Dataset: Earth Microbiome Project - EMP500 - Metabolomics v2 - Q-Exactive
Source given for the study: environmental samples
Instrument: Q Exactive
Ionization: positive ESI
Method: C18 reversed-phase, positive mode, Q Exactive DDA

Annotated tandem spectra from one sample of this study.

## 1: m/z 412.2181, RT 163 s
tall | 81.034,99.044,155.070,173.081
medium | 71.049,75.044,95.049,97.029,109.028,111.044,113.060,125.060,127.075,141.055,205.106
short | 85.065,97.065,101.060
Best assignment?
C17H34NO10+; most likely C17H30O10 as [M+NH4]+. No structure assigned.

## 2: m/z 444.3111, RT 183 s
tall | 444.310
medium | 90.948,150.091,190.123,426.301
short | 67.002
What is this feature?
Tentative composition C27H42NO4+.
Ranked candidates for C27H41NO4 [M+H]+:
- C=C1C2(O)CC3C(CC(=O)C4CC(O)CCC43C)C2CCC12OC1CC(C)CNC1C2C (0.15)
- C=C1C2CC3C(CC(=O)C4CC(O)CCC43C)C2(O)CCC12OC1CC(C)CNC1C2C (0.04)
- something else (0.81)

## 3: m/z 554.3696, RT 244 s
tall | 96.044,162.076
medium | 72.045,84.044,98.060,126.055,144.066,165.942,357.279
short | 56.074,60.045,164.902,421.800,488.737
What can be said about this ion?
C30H52NO8+; most likely C30H51NO8 as [M+H]+. No structure assigned. Class: Steroids and steroid derivatives.

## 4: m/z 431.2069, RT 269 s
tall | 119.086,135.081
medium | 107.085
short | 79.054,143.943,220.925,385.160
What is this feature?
Composition C24H31O7+; not identified further.

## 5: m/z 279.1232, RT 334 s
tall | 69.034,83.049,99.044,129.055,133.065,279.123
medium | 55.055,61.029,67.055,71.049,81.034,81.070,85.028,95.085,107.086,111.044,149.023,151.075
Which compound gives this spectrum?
Composition C15H19O5+; not identified further.

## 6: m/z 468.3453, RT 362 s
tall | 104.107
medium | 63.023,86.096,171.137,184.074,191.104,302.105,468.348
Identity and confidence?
Composition C23H51NO6P+; not identified further. May be an in-source fragment.
